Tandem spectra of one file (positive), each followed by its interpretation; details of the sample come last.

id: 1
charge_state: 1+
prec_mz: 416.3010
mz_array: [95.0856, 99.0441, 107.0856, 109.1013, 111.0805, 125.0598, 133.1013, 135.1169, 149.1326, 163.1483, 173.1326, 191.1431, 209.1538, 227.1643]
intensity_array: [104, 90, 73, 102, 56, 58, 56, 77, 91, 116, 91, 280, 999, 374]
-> Likely formula C22H38O6 ([M+NH4]+, ion C22H42NO6+). Confidence 0.90. tR 598 s.
Peak formulas, by exact mass: 95.0856 = C7H11+; 99.0441 = C5H7O2+; 107.0856 = C8H11+; 109.1013 = C8H13+; 111.0805 = C7H11O+; 125.0598 = C7H9O2+; 135.1169 = C10H15+; 149.1326 = C11H17+; 163.1483 = C12H19+; 173.1326 = C13H17+; 191.1431 = C13H19O+; 209.1538 = C13H21O2+; 227.1643 = C13H23O3+

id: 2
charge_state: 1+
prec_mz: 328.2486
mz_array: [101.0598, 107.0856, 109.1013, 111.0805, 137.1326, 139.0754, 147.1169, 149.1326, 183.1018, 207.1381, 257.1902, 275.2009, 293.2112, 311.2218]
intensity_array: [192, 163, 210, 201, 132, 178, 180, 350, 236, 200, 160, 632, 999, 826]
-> The ion is C18H34NO4+. Confidence 1.00. tR 584 s.
Peak formulas, by exact mass: 101.0598 = C5H9O2+; 107.0856 = C8H11+; 109.1013 = C8H13+; 111.0805 = C7H11O+; 137.1326 = C10H17+; 139.0754 = C8H11O2+; 147.1169 = C11H15+; 149.1326 = C11H17+; 183.1018 = C10H15O3+; 257.1902 = C18H25O+ (loss of H9NO3); 275.2009 = C18H27O2+ (loss of 2 H2O + NH3); 293.2112 = C18H29O3+ (loss of H2O + NH3); 311.2218 = C18H31O4+ (loss of NH3)

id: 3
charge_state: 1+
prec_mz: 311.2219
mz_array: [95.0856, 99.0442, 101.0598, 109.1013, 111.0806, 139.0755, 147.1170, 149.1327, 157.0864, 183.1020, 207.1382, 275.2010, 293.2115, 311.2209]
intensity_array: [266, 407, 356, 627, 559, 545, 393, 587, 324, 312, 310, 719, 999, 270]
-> The ion is C18H31O4+. Confidence 1.00. Co-elutes with scan 2, which gives this ion as a fragment: possibly formed in the source. tR 582 s.
Peak formulas, by exact mass: 95.0856 = C7H11+; 99.0442 = C5H7O2+; 101.0598 = C5H9O2+; 109.1013 = C8H13+; 111.0806 = C7H11O+; 139.0755 = C8H11O2+; 147.1170 = C11H15+; 149.1327 = C11H17+; 157.0864 = C8H13O3+; 183.1020 = C10H15O3+; 207.1382 = C13H19O2+; 275.2010 = C18H27O2+ (loss of 2 H2O); 293.2115 = C18H29O3+ (loss of H2O); 311.2209 = C18H31O4+ (precursor)

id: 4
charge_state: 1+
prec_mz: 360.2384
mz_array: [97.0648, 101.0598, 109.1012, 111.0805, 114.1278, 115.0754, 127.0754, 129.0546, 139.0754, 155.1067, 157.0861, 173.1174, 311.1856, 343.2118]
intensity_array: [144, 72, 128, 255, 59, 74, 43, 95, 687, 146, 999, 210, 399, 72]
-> The ion is C18H34NO6+. Confidence 1.00. tR 583 s.
Peak formulas, by exact mass: 97.0648 = C6H9O+; 101.0598 = C5H9O2+; 109.1012 = C8H13+; 111.0805 = C7H11O+; 115.0754 = C6H11O2+; 127.0754 = C7H11O2+; 129.0546 = C6H9O3+; 139.0754 = C8H11O2+; 155.1067 = C9H15O2+; 157.0861 = C8H13O3+; 173.1174 = C9H17O3+; 311.1856 = C17H27O5+ (loss of CH7NO); 343.2118 = C18H31O6+ (loss of NH3)

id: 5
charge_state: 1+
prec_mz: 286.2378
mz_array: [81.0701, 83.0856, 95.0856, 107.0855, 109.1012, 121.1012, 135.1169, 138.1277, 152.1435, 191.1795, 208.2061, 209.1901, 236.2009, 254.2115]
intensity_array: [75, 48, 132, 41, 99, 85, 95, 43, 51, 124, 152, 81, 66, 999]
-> Likely formula C16H31NO3 ([M+H]+, ion C16H32NO3+). Confidence 0.99. tR 601 s.
Peak formulas, by exact mass: 81.0701 = C6H9+; 83.0856 = C6H11+; 95.0856 = C7H11+; 107.0855 = C8H11+; 109.1012 = C8H13+; 135.1169 = C10H15+; 138.1277 = C9H16N+; 152.1435 = C10H18N+; 191.1795 = C14H23+ (loss of C2H9NO3); 208.2061 = C14H26N+ (loss of C2H6O3); 209.1901 = C14H25O+ (loss of C2H7NO2); 236.2009 = C15H26NO+ (loss of CH6O2); 254.2115 = C15H28NO2+ (loss of CH4O)

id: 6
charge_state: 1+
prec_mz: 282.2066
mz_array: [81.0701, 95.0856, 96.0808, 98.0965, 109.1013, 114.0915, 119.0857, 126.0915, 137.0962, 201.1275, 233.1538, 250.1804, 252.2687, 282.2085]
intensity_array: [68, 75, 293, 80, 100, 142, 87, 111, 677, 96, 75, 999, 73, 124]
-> The ion is C16H28NO3+. Confidence 0.99. tR 579 s.
Peak formulas, by exact mass: 81.0701 = C6H9+; 95.0856 = C7H11+; 96.0808 = C6H10N+; 98.0965 = C6H12N+; 109.1013 = C8H13+; 114.0915 = C6H12NO+; 119.0857 = C9H11+; 126.0915 = C7H12NO+; 137.0962 = C9H13O+; 201.1275 = C14H17O+ (loss of C2H11NO2); 233.1538 = C15H21O2+ (loss of CH7NO); 250.1804 = C15H24NO2+ (loss of CH4O); 282.2085 = C16H28NO3+ (precursor)

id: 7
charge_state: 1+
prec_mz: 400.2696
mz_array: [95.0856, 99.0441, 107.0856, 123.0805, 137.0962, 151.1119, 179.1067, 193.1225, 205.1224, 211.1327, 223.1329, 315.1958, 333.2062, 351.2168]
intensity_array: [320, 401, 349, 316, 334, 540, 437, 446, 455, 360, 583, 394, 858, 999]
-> The ion is C21H38NO6+. Confidence 0.97. tR 578 s.
Peak formulas, by exact mass: 95.0856 = C7H11+; 99.0441 = C5H7O2+; 107.0856 = C8H11+; 137.0962 = C9H13O+; 151.1119 = C10H15O+; 179.1067 = C11H15O2+; 193.1225 = C12H17O2+; 205.1224 = C13H17O2+; 211.1327 = C12H19O3+; 223.1329 = C13H19O3+; 315.1958 = C20H27O3+ (loss of CH11NO3); 333.2062 = C20H29O4+ (loss of CH9NO2); 351.2168 = C20H31O5+ (loss of CH7NO)

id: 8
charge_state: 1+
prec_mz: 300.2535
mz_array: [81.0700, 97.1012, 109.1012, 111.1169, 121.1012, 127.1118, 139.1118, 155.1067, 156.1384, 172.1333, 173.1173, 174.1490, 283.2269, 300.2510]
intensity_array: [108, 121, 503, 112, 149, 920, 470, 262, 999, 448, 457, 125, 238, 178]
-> The ion is C17H34NO3+. Confidence 0.99. tR 606 s.
Peak formulas, by exact mass: 81.0700 = C6H9+; 97.1012 = C7H13+; 109.1012 = C8H13+; 111.1169 = C8H15+; 127.1118 = C8H15O+; 139.1118 = C9H15O+; 155.1067 = C9H15O2+; 156.1384 = C9H18NO+; 172.1333 = C9H18NO2+; 173.1173 = C9H17O3+; 174.1490 = C9H20NO2+; 283.2269 = C17H31O3+ (loss of NH3); 300.2510 = C17H34NO3+ (precursor)

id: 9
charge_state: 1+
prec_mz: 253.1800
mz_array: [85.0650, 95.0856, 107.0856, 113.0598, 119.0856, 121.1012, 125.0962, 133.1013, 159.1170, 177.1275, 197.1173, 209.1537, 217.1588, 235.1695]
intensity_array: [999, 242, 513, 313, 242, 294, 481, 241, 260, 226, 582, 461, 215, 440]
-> Likely formula C15H24O3 ([M+H]+, ion C15H25O3+). Confidence 0.86. tR 585 s.
Peak formulas, by exact mass: 85.0650 = C5H9O+; 95.0856 = C7H11+; 107.0856 = C8H11+; 113.0598 = C6H9O2+; 119.0856 = C9H11+; 125.0962 = C8H13O+; 159.1170 = C12H15+ (loss of C3H10O3); 177.1275 = C12H17O+ (loss of C3H8O2); 197.1173 = C11H17O3+ (loss of C4H8); 209.1537 = C13H21O2+ (loss of C2H4O); 217.1588 = C15H21O+ (loss of 2 H2O); 235.1695 = C15H23O2+ (loss of H2O)

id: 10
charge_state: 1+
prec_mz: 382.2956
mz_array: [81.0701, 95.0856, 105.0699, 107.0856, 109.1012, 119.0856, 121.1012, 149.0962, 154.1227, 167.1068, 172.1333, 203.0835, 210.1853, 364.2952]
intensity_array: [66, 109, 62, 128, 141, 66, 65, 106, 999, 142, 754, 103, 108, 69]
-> The ion is C22H40NO4+. Confidence 0.99. tR 594 s.
Peak formulas, by exact mass: 81.0701 = C6H9+; 95.0856 = C7H11+; 105.0699 = C8H9+; 107.0856 = C8H11+; 109.1012 = C8H13+; 119.0856 = C9H11+; 154.1227 = C9H16NO+; 167.1068 = C10H15O2+; 172.1333 = C9H18NO2+; 210.1853 = C13H24NO+

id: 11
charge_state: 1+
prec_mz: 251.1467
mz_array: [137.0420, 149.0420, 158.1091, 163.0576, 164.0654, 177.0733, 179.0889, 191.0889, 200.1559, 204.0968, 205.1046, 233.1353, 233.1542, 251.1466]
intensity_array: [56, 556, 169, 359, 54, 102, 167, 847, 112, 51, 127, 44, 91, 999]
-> The ion is C15H23OS+. Confidence 0.91. tR 576 s.
Peak formulas, by exact mass: 137.0420 = C8H9S+; 149.0420 = C9H9S+; 158.1091 = C12H14+•; 163.0576 = C10H11S+ (loss of C5H12O); 177.0733 = C11H13S+ (loss of C4H10O); 179.0889 = C11H15S+ (loss of C4H8O); 191.0889 = C12H15S+ (loss of C3H8O); 200.1559 = C15H20+•; 205.1046 = C13H17S+ (loss of C2H6O); 233.1353 = C15H21S+ (loss of H2O); 251.1466 = C15H23OS+ (precursor)

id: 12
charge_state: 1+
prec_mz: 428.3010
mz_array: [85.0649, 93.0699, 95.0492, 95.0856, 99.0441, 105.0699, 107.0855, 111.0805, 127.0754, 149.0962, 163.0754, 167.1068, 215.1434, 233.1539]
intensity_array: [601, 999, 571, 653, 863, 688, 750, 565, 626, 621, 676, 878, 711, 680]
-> The ion is C23H42NO6+. Confidence 0.97. tR 602 s.
Peak formulas, by exact mass: 85.0649 = C5H9O+; 93.0699 = C7H9+; 95.0492 = C6H7O+; 95.0856 = C7H11+; 99.0441 = C5H7O2+; 105.0699 = C8H9+; 107.0855 = C8H11+; 111.0805 = C7H11O+; 127.0754 = C7H11O2+; 163.0754 = C10H11O2+; 167.1068 = C10H15O2+; 215.1434 = C15H19O+; 233.1539 = C15H21O2+

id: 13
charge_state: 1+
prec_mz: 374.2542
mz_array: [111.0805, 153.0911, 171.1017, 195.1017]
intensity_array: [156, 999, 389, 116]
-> Likely formula C19H32O6 ([M+NH4]+, ion C19H36NO6+). Confidence 0.92. tR 596 s.
Peak formulas, by exact mass: 111.0805 = C7H11O+; 153.0911 = C9H13O2+; 171.1017 = C9H15O3+; 195.1017 = C11H15O3+

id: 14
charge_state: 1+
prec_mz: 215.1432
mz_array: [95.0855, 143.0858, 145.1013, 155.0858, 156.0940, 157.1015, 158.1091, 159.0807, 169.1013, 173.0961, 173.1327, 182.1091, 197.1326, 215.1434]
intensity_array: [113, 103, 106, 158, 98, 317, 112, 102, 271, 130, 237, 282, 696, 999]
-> The ion is C15H19O+. Confidence 1.00. tR 597 s.
Peak formulas, by exact mass: 95.0855 = C7H11+; 143.0858 = C11H11+ (loss of C4H8O); 145.1013 = C11H13+ (loss of C4H6O); 155.0858 = C12H11+ (loss of C3H8O); 156.0940 = C12H12+•; 157.1015 = C12H13+ (loss of C3H6O); 158.1091 = C12H14+•; 159.0807 = C11H11O+ (loss of C4H8); 169.1013 = C13H13+ (loss of C2H6O); 173.0961 = C12H13O+ (loss of C3H6); 173.1327 = C13H17+ (loss of C2H2O); 182.1091 = C14H14+•; 197.1326 = C15H17+ (loss of H2O); 215.1434 = C15H19O+ (precursor)

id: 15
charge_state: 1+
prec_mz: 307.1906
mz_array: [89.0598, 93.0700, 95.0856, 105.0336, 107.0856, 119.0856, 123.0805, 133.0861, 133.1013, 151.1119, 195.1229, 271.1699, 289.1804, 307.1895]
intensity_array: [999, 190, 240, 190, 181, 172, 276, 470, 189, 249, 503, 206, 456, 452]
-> The ion is C18H27O4+. Confidence 1.00. tR 578 s.
Peak formulas, by exact mass: 93.0700 = C7H9+; 95.0856 = C7H11+; 105.0336 = C7H5O+; 107.0856 = C8H11+; 119.0856 = C9H11+; 151.1119 = C10H15O+; 271.1699 = C18H23O2+ (loss of 2 H2O); 289.1804 = C18H25O3+ (loss of H2O); 307.1895 = C18H27O4+ (precursor)

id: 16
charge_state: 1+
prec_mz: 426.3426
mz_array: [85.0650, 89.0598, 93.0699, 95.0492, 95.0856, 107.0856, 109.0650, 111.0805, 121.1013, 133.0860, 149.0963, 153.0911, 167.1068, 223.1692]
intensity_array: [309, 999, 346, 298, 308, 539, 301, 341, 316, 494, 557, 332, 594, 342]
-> Likely formula C21H44O7 ([M+NH4]+, ion C21H48NO7+). Confidence 0.95. tR 607 s.
Chance of each structure for C21H44O7 [M+NH4]+: CCCCCCCCCOCCOCCOCCOCCOCCOCCO 0.18; none of these 0.82
Peak formulas, by exact mass: 85.0650 = C5H9O+; 89.0598 = C4H9O2+; 93.0699 = C7H9+; 95.0492 = C6H7O+; 95.0856 = C7H11+; 107.0856 = C8H11+; 109.0650 = C7H9O+; 111.0805 = C7H11O+; 153.0911 = C9H13O2+; 167.1068 = C10H15O2+; 223.1692 = C14H23O2+

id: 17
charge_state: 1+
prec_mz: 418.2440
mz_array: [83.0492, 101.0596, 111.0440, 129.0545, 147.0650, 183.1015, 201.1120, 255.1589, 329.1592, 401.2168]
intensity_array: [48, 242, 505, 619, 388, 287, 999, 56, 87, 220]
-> The ion is C20H36NO8+. Confidence 1.00. tR 575 s.
Peak formulas, by exact mass: 83.0492 = C5H7O+; 101.0596 = C5H9O2+; 111.0440 = C6H7O2+; 129.0545 = C6H9O3+; 147.0650 = C6H11O4+; 183.1015 = C10H15O3+; 201.1120 = C10H17O4+; 255.1589 = C14H23O4+; 329.1592 = C16H25O7+ (loss of C4H11NO); 401.2168 = C20H33O8+ (loss of NH3)

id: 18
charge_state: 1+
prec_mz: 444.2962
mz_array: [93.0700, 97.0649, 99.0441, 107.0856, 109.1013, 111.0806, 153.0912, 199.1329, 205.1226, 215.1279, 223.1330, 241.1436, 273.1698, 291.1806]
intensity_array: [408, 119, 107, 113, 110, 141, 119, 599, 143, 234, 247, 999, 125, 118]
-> Likely formula C23H38O7 ([M+NH4]+, ion C23H42NO7+). Confidence 0.92. tR 589 s.
Peak formulas, by exact mass: 93.0700 = C7H9+; 97.0649 = C6H9O+; 99.0441 = C5H7O2+; 107.0856 = C8H11+; 109.1013 = C8H13+; 111.0806 = C7H11O+; 153.0912 = C9H13O2+; 199.1329 = C11H19O3+; 205.1226 = C13H17O2+; 215.1279 = C11H19O4+; 223.1330 = C13H19O3+; 241.1436 = C13H21O4+; 273.1698 = C14H25O5+; 291.1806 = C14H27O6+

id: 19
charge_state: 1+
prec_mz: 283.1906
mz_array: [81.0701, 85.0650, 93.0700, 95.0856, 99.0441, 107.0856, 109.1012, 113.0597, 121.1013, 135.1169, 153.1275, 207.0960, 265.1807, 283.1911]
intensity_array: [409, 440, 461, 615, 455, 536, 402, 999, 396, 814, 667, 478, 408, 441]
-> The ion is C16H27O4+. Confidence 1.00. tR 593 s.
Peak formulas, by exact mass: 81.0701 = C6H9+; 85.0650 = C5H9O+; 93.0700 = C7H9+; 95.0856 = C7H11+; 99.0441 = C5H7O2+; 107.0856 = C8H11+; 109.1012 = C8H13+; 113.0597 = C6H9O2+; 135.1169 = C10H15+; 153.1275 = C10H17O+; 265.1807 = C16H25O3+ (loss of H2O); 283.1911 = C16H27O4+ (precursor)

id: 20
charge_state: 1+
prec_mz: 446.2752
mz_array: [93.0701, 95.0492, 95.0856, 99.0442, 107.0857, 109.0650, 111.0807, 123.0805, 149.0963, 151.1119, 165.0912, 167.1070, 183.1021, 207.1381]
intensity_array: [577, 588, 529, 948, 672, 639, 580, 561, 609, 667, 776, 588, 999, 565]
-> Likely formula C22H36O8 ([M+NH4]+, ion C22H40NO8+). Confidence 0.91. tR 576 s.
Peak formulas, by exact mass: 93.0701 = C7H9+; 95.0492 = C6H7O+; 95.0856 = C7H11+; 99.0442 = C5H7O2+; 107.0857 = C8H11+; 109.0650 = C7H9O+; 111.0807 = C7H11O+; 151.1119 = C10H15O+; 165.0912 = C10H13O2+; 167.1070 = C10H15O2+; 183.1021 = C10H15O3+; 207.1381 = C13H19O2+

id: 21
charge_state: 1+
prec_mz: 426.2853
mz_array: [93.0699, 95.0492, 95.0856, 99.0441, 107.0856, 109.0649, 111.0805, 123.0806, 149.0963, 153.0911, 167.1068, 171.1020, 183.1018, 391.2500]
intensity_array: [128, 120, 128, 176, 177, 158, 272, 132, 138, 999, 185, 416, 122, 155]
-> Likely formula C23H36O6 ([M+NH4]+, ion C23H40NO6+). Confidence 0.98. tR 578 s.
Peak formulas, by exact mass: 93.0699 = C7H9+; 95.0492 = C6H7O+; 95.0856 = C7H11+; 99.0441 = C5H7O2+; 107.0856 = C8H11+; 109.0649 = C7H9O+; 111.0805 = C7H11O+; 153.0911 = C9H13O2+; 167.1068 = C10H15O2+; 171.1020 = C9H15O3+; 183.1018 = C10H15O3+

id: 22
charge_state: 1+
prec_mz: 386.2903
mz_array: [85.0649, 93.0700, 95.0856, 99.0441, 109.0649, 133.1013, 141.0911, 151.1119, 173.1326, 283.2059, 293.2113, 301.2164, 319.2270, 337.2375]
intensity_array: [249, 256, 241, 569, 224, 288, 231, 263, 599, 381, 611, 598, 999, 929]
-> Likely formula C21H36O5 ([M+NH4]+, ion C21H40NO5+). Confidence 0.97. tR 586 s.
Peak formulas, by exact mass: 85.0649 = C5H9O+; 93.0700 = C7H9+; 95.0856 = C7H11+; 99.0441 = C5H7O2+; 109.0649 = C7H9O+; 141.0911 = C8H13O2+; 151.1119 = C10H15O+; 173.1326 = C13H17+; 283.2059 = C20H27O+; 293.2113 = C18H29O3+ (loss of C3H11NO2); 301.2164 = C20H29O2+ (loss of CH11NO3); 319.2270 = C20H31O3+ (loss of CH9NO2); 337.2375 = C20H33O4+ (loss of CH7NO)

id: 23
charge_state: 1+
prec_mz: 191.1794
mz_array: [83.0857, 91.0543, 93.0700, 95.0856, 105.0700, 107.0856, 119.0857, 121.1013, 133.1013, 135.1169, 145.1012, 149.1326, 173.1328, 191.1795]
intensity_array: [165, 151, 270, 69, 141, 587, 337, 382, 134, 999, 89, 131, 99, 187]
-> The ion is C14H23+. Confidence 1.00. tR 586 s.
Peak formulas, by exact mass: 83.0857 = C6H11+; 91.0543 = C7H7+; 93.0700 = C7H9+ (loss of C7H14); 95.0856 = C7H11+ (loss of C7H12); 105.0700 = C8H9+ (loss of C6H14); 107.0856 = C8H11+ (loss of C6H12); 119.0857 = C9H11+ (loss of C5H12); 135.1169 = C10H15+ (loss of C4H8); 149.1326 = C11H17+ (loss of C3H6); 191.1795 = C14H23+ (precursor)

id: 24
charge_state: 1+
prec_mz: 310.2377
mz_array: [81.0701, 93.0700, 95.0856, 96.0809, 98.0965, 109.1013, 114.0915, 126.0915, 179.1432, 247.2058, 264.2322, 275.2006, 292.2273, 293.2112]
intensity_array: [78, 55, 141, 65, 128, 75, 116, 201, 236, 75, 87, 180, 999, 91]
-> The ion is C18H32NO3+. Confidence 1.00. tR 588 s.
Peak formulas, by exact mass: 81.0701 = C6H9+; 93.0700 = C7H9+; 95.0856 = C7H11+; 96.0809 = C6H10N+; 98.0965 = C6H12N+; 109.1013 = C8H13+; 114.0915 = C6H12NO+; 126.0915 = C7H12NO+; 179.1432 = C12H19O+; 247.2058 = C17H27O+ (loss of CH5NO2); 264.2322 = C17H30NO+ (loss of CH2O2); 275.2006 = C18H27O2+ (loss of H2O + NH3); 292.2273 = C18H30NO2+ (loss of H2O); 293.2112 = C18H29O3+ (loss of NH3)

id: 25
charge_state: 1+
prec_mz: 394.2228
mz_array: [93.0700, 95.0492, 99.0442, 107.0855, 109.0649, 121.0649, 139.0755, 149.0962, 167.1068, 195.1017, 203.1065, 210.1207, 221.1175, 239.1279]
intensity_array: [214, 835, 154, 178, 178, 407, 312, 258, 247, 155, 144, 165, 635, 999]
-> Likely formula C21H28O6 ([M+NH4]+, ion C21H32NO6+). Confidence 0.92. tR 591 s.
Peak formulas, by exact mass: 93.0700 = C7H9+; 95.0492 = C6H7O+; 99.0442 = C5H7O2+; 107.0855 = C8H11+; 109.0649 = C7H9O+; 121.0649 = C8H9O+; 139.0755 = C8H11O2+; 167.1068 = C10H15O2+; 195.1017 = C11H15O3+; 203.1065 = C13H15O2+; 221.1175 = C13H17O3+; 239.1279 = C13H19O4+

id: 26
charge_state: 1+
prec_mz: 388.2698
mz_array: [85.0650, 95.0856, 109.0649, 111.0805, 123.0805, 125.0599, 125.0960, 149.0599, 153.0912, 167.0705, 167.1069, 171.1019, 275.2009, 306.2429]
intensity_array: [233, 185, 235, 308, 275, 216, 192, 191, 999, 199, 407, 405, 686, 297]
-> The ion is C20H38NO6+. Confidence 0.97. tR 584 s.
Peak formulas, by exact mass: 85.0650 = C5H9O+; 95.0856 = C7H11+; 109.0649 = C7H9O+; 111.0805 = C7H11O+; 125.0599 = C7H9O2+; 125.0960 = C8H13O+; 149.0599 = C9H9O2+; 153.0912 = C9H13O2+; 167.0705 = C9H11O3+; 167.1069 = C10H15O2+; 171.1019 = C9H15O3+; 275.2009 = C18H27O2+; 306.2429 = C19H32NO2+ (loss of CH6O4)

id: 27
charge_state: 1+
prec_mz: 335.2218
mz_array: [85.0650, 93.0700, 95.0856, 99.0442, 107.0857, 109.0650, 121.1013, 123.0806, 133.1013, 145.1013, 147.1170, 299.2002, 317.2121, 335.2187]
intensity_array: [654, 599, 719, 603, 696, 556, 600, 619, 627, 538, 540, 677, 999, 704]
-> Not annotated. tR 579 s.

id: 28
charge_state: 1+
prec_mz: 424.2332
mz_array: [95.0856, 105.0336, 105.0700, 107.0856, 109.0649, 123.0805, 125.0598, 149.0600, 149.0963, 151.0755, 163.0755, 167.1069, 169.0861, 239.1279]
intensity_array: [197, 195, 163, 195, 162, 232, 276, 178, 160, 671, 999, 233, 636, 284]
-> Likely formula C22H30O7 ([M+NH4]+, ion C22H34NO7+). Confidence 0.97. tR 596 s.
Peak formulas, by exact mass: 95.0856 = C7H11+; 105.0336 = C7H5O+; 105.0700 = C8H9+; 107.0856 = C8H11+; 109.0649 = C7H9O+; 125.0598 = C7H9O2+; 149.0600 = C9H9O2+; 151.0755 = C9H11O2+; 163.0755 = C10H11O2+; 167.1069 = C10H15O2+; 169.0861 = C9H13O3+; 239.1279 = C13H19O4+

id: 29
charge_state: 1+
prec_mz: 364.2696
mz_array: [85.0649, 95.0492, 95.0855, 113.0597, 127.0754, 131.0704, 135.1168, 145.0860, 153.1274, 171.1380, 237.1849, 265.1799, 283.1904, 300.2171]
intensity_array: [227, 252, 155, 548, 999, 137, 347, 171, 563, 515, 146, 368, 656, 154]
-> Likely formula C18H34O6 ([M+NH4]+, ion C18H38NO6+). Confidence 0.98. tR 593 s.
Peak formulas, by exact mass: 85.0649 = C5H9O+; 95.0492 = C6H7O+; 95.0855 = C7H11+; 113.0597 = C6H9O2+; 127.0754 = C7H11O2+; 131.0704 = C6H11O3+; 135.1168 = C10H15+; 145.0860 = C7H13O3+; 153.1274 = C10H17O+; 171.1380 = C10H19O2+; 237.1849 = C15H25O2+; 265.1799 = C16H25O3+ (loss of C2H13NO3); 283.1904 = C16H27O4+ (loss of C2H11NO2); 300.2171 = C16H30NO4+ (loss of C2H8O2)

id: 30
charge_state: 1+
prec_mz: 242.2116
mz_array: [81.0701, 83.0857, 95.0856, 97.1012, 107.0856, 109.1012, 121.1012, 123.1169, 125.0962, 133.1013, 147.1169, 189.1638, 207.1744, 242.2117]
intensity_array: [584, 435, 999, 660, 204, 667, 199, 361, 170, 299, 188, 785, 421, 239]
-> The ion is C14H28NO2+. Confidence 1.00. tR 592 s.
Peak formulas, by exact mass: 81.0701 = C6H9+; 83.0857 = C6H11+; 95.0856 = C7H11+; 97.1012 = C7H13+; 107.0856 = C8H11+; 109.1012 = C8H13+; 123.1169 = C9H15+; 125.0962 = C8H13O+; 147.1169 = C11H15+ (loss of C3H13NO2); 189.1638 = C14H21+ (loss of 2 H2O + NH3); 207.1744 = C14H23O+ (loss of H2O + NH3); 242.2117 = C14H28NO2+ (precursor)

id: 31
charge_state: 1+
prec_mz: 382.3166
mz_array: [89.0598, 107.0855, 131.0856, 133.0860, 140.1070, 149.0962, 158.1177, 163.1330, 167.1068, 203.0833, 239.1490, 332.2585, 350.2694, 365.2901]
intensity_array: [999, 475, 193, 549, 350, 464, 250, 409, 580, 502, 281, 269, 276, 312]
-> The ion is C19H44NO6+. Confidence 0.98. tR 607 s.
Peak formulas, by exact mass: 89.0598 = C4H9O2+; 107.0855 = C8H11+; 131.0856 = C10H11+; 158.1177 = C8H16NO2+; 163.1330 = C8H19O3+; 167.1068 = C10H15O2+; 239.1490 = C10H23O6+; 365.2901 = C19H41O6+ (loss of NH3)

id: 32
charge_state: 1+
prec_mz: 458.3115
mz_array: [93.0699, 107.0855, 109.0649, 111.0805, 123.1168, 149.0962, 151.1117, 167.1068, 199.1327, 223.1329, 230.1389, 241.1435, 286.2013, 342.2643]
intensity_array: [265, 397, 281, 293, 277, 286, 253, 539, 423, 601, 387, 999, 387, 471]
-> The ion is C24H44NO7+. Confidence 0.97. tR 603 s.
Peak formulas, by exact mass: 93.0699 = C7H9+; 107.0855 = C8H11+; 109.0649 = C7H9O+; 111.0805 = C7H11O+; 123.1168 = C9H15+; 151.1117 = C10H15O+; 167.1068 = C10H15O2+; 199.1327 = C11H19O3+; 223.1329 = C13H19O3+; 230.1389 = C11H20NO4+; 241.1435 = C13H21O4+; 286.2013 = C15H28NO4+; 342.2643 = C19H36NO4+

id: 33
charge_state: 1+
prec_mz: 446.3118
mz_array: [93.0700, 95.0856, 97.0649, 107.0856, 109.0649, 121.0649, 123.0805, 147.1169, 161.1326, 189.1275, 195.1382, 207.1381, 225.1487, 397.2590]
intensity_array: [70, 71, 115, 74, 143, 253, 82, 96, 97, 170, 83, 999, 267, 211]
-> Likely formula C23H40O7 ([M+NH4]+, ion C23H44NO7+). Confidence 0.97. tR 595 s.
Peak formulas, by exact mass: 93.0700 = C7H9+; 95.0856 = C7H11+; 97.0649 = C6H9O+; 107.0856 = C8H11+; 109.0649 = C7H9O+; 121.0649 = C8H9O+; 147.1169 = C11H15+; 161.1326 = C12H17+; 189.1275 = C13H17O+; 195.1382 = C12H19O2+; 207.1381 = C13H19O2+; 225.1487 = C13H21O3+; 397.2590 = C22H37O6+ (loss of CH7NO)

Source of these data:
Source given for the study: environmental samples
Acquired on: Q Exactive
Preparation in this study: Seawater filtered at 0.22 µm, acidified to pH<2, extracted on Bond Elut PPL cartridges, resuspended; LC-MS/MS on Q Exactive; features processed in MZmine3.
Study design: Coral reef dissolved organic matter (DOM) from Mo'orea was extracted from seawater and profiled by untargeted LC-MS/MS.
Setting: coral reef, Mo'orea
Method: Q Exactive LC-MS/MS, PPL extract
Material: seawater DOM (PPL extract)
Title: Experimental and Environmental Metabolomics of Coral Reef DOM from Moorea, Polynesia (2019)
